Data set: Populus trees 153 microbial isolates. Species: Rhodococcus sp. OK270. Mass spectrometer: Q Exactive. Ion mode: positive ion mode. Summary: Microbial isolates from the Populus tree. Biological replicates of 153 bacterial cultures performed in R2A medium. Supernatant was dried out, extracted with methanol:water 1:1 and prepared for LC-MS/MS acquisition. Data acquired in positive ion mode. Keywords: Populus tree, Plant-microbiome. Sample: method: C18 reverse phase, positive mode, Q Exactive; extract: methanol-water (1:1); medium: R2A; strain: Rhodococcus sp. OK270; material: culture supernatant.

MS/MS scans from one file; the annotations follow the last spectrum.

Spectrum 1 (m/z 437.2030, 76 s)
110.0714 16 C5H8N3+
120.0810 62
129.1023 25
136.0759 12
161.0923 25 C6H13N2O3+
215.1030 68 C9H15N2O4+
227.1142 18 C9H15N4O3+
249.0986 14 C11H13N4O3+ (loss of C9H16O4)
277.1186 17 C14H17N2O4+ (loss of C6H12N2O3)
290.1341 17 C11H20N3O6+ (loss of C9H9NO)
334.1765 100 C17H24N3O4+ (loss of C3H5NO3)
335.1795 13
362.1706 14 C18H24N3O5+ (loss of C2H5NO2)
437.2088 17
Spectrum 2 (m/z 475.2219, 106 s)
150.0586 15 C5H12NO2S+
199.1080 37 C9H15N2O3+
201.1236 15 C9H17N2O3+
215.1031 18 C9H15N2O4+
227.1030 100 C10H15N2O4+
229.1187 11 C10H17N2O4+
243.1343 11 C11H19N2O4+
245.0772 41 C9H13N2O6+
247.1292 15 C10H19N2O5+
249.1271 14
316.1508 17 C13H22N3O6+ (loss of C7H13NOS)
326.1715 23 C15H24N3O5+ (loss of C5H11NO2S)
344.1458 17 C14H22N3O7+ (loss of C6H13NS)
376.1721 13
Spectrum 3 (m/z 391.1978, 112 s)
115.0868 27 C5H11N2O+
116.0708 27 C5H10NO2+
120.0810 47
129.1024 43
155.0817 29 C7H11N2O2+
198.1239 27 C9H16N3O2+ (loss of C10H11NO3)
217.1340 37 C13H17N2O+ (loss of C6H10N2O4)
226.1190 100 C10H16N3O3+ (loss of C9H11NO2)
244.1660 26 C11H22N3O3+ (loss of C8H5NO2)
245.1137 46 C10H17N2O5+ (loss of C9H10N2)
245.1289 20 C14H17N2O2+ (loss of C5H10N2O3)
276.1347 31 C14H18N3O3+ (loss of C5H9NO2)
277.1188 29 C14H17N2O4+ (loss of C5H10N2O)
391.1982 22 C19H27N4O5+ (precursor)
Spectrum 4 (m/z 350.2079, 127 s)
116.0707 2
120.0809 92
121.0842 4
129.1024 4
173.1287 3
187.1444 3
233.1652 100 C14H21N2O+ (loss of C4H7NO3)
234.1687 9
237.1237 53 C12H17N2O3+ (loss of C6H11NO)
238.1272 4
261.1601 17 C15H21N2O2+ (loss of C3H7NO2)
350.2057 5 C18H28N3O4+ (precursor)
Spectrum 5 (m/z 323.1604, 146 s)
118.0864 39 C5H12NO2+
120.0810 7
136.0759 64
137.0791 3
175.1193 2
178.0865 100 C10H12NO2+ (loss of C6H11NO3)
179.0898 6
206.0815 9 C11H12NO3+ (loss of C5H11NO2)
277.1551 3
Spectrum 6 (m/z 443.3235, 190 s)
120.0810 10
136.0759 100
137.0792 26
183.1495 24 C10H19N2O+
184.1529 16
185.1651 39 C10H21N2O+
211.1444 21 C11H19N2O2+
212.1480 21
213.1600 45 C11H21N2O2+
231.1707 39 C11H23N2O3+
249.1602 81
250.1637 51
329.1500 12
330.1536 14
Spectrum 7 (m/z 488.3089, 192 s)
120.0809 19
129.1024 23
132.1022 19 C6H14NO2+
157.0974 26 C7H13N2O2+
173.1287 26 C8H17N2O2+
199.1808 31 C11H23N2O+
201.1236 62 C9H17N2O3+
219.1344 100 C9H19N2O4+
225.1602 21 C12H21N2O2+
243.1344 34 C11H19N2O4+
258.1455 17 C11H20N3O4+
270.1817 31 C13H24N3O3+
339.2033 19 C16H27N4O4+ (loss of C6H15NO3)
357.2139 21 C16H29N4O5+ (loss of C6H13NO2)
Spectrum 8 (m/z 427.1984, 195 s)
120.0809 41
121.0843 2
166.0865 28 C9H12NO2+
177.1025 100 C10H13N2O+
178.1058 7
205.0974 27 C11H13N2O2+
206.1008 2
223.1080 49 C11H15N2O3+
224.1115 4
233.1289 2
262.1189 8 C13H16N3O3+ (loss of C9H11NO2)
380.1611 6 C21H22N3O4+ (loss of CH5NO)
409.1875 14 C22H25N4O4+ (loss of H2O)
410.1908 3

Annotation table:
1 (437.2030): C20H29N4O7+; most likely C20H28N4O7 as [M+H]+. No structure assigned. Estimated probability 0.92.
2 (475.2219): C20H35N4O7S+; most likely C20H34N4O7S as [M+H]+. No structure assigned.
3 (391.1978): C19H27N4O5+; most likely C19H26N4O5 as [M+H]+. No structure assigned.
Chance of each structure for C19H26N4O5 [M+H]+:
Pro-Gln-Phe, NC(=O)CCC(NC(=O)C1CCCN1)C(=O)NC(Cc1ccccc1)C(=O)O, p=22%
CC(NC(=O)CNC(=O)C1CCCN1)C(=O)NC(Cc1ccccc1)C(=O)O (in silico), p=8%
Pro-Phe-Gln, NC(=O)CCC(NC(=O)C(Cc1ccccc1)NC(=O)C1CCCN1)C(=O)O, p=7%
something else, p=63%
4 (350.2079): C18H28N3O4+; most likely C18H27N3O4 as [M+H]+. No structure assigned. Likely class: Polypeptides. Estimated probability 1.00.
5 (323.1604): C16H23N2O5+; most likely C16H22N2O5 as [M+H]+. No structure assigned. Likely class: Carboxylic acids and derivatives. Estimated probability 1.00.
6 (443.3235): C22H43N4O5+; most likely C22H42N4O5 as [M+H]+. No structure assigned.
7 (488.3089): C22H42N5O7+; most likely C22H41N5O7 as [M+H]+. No structure assigned. Estimated probability 0.95.
8 (427.1984): C22H27N4O5+; most likely C22H26N4O5 as [M+H]+. No structure assigned. Likely class: Carboxylic acids and derivatives.
Chance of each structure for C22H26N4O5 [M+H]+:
PheGlyGlyPhe, NC(Cc1ccccc1)C(=O)NCC(=O)NCC(=O)NC(Cc1ccccc1)C(=O)O, p=12%
NCC(=O)NC(Cc1ccccc1)C(=O)NCC(=O)NC(Cc1ccccc1)C(=O)O (in silico), p=9%
NC(Cc1ccccc1)C(=O)NCC(=O)NC(Cc1ccccc1)C(=O)NCC(=O)O, p=3%
NCC(=O)NC(Cc1ccccc1)C(=O)OC(=O)C(Cc1ccccc1)NC(=O)CN (in silico), p=3%
something else, p=73%
